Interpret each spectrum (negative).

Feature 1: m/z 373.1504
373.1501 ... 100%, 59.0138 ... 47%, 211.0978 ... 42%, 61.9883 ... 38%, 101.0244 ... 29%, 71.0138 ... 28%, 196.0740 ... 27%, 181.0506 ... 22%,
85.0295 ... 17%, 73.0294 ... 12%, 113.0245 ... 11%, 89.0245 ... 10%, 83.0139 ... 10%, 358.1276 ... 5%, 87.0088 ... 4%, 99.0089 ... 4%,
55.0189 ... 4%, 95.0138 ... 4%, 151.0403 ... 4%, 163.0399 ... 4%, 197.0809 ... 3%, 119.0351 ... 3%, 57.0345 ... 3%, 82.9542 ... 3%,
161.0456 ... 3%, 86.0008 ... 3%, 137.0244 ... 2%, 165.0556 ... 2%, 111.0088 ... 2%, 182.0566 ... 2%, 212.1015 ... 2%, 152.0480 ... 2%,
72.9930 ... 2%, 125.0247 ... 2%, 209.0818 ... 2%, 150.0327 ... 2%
Composition C17H25O9-; not identified further. Collision energy 27.5.
Fragment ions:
- 55.0189 = C3H3O-
- 57.0345 = C3H5O-
- 59.0138 = C2H3O2-
- 71.0138 = C3H3O2-
- 73.0294 = C3H5O2-
- 83.0139 = C4H3O2-
- 85.0295 = C4H5O2-
- 87.0088 = C3H3O3-
- 89.0245 = C3H5O3-
- 95.0138 = C5H3O2-
- 99.0089 = C4H3O3-
- 101.0244 = C4H5O3-
- 111.0088 = C5H3O3-
- 113.0245 = C5H5O3-
- 119.0351 = C4H7O4-
- 137.0244 = C7H5O3-
- 151.0403 = C8H7O3-
- 161.0456 = C6H9O5-
- 163.0399 = C9H7O3-
- 165.0556 = C9H9O3-
- 181.0506 = C9H9O4-
- 196.0740 = C10H12O4-•
- 211.0978 = C11H15O4-
- 358.1276 = C16H22O9-•
- 373.1501 = C17H25O9- precursor

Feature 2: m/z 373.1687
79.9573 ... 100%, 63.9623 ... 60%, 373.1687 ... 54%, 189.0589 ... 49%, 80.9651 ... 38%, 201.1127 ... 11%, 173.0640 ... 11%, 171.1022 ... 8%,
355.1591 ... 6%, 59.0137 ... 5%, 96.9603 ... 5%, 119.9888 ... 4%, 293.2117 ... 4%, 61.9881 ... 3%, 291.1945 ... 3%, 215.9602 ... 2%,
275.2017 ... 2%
C18H29O6S-; most likely C18H30O6S as [M-H]-. No structure assigned. Collision energy 27.5.
Fragment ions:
- 59.0137 = C2H3O2-
- 80.9651 = HO3S-
- 96.9603 = HO4S-
- 171.1022 = C9H15O3-
- 173.0640 = C8H13O2S-
- 189.0589 = C8H13O3S-
- 201.1127 = C10H17O4-
- 355.1591 = C18H27O5S-
- 373.1687 = C18H29O6S- precursor

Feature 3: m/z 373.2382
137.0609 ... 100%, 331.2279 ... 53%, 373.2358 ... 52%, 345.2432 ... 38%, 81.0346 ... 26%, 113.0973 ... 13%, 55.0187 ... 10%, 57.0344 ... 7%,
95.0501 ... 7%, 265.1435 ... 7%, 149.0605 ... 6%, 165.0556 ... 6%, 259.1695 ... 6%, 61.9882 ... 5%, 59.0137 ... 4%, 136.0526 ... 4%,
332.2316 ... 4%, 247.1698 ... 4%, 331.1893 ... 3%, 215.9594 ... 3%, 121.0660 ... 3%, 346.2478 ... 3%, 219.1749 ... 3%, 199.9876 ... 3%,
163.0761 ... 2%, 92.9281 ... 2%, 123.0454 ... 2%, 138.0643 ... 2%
C23H33O4-; most likely C23H34O4 as [M-H]-. No structure assigned. Collision energy 27.5.
Fragment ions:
- 55.0187 = C3H3O-
- 57.0344 = C3H5O-
- 59.0137 = C2H3O2-
- 81.0346 = C5H5O-
- 95.0501 = C6H7O-
- 113.0973 = C7H13O-
- 137.0609 = C8H9O2-
- 149.0605 = C9H9O2-
- 165.0556 = C9H9O3-
- 259.1695 = C17H23O2-
- 331.2279 = C21H31O3-
- 345.2432 = C22H33O3-
- 373.2358 = C23H33O4- precursor

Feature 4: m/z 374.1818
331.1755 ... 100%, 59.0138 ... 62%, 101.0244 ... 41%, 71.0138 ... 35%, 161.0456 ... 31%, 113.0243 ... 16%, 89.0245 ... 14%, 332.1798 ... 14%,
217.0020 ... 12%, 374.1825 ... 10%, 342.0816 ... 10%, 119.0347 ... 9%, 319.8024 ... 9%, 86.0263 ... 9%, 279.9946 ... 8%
Composition C17H28NO8-; not identified further. Collision energy 27.5.
Fragment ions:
- 59.0138 = C2H3O2-
- 71.0138 = C3H3O2-
- 89.0245 = C3H5O3-
- 101.0244 = C4H5O3-
- 113.0243 = C5H5O3-
- 119.0347 = C4H7O4-
- 161.0456 = C6H9O5-
- 331.1755 = C16H27O7-
- 374.1825 = C17H28NO8- precursor

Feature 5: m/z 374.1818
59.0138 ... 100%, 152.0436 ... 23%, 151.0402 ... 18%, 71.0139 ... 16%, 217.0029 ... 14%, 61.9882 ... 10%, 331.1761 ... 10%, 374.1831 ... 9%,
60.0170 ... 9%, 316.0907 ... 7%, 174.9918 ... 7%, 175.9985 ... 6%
Composition C17H28NO8-; not identified further. Collision energy 27.5.
Fragment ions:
- 59.0138 = C2H3O2-
- 71.0139 = C3H3O2-
- 151.0402 = C8H7O3-
- 331.1761 = C16H27O7-
- 374.1831 = C17H28NO8- precursor

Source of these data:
Study organism: Ardisia japonica
Mass spectrometer: Q Exactive
Dataset: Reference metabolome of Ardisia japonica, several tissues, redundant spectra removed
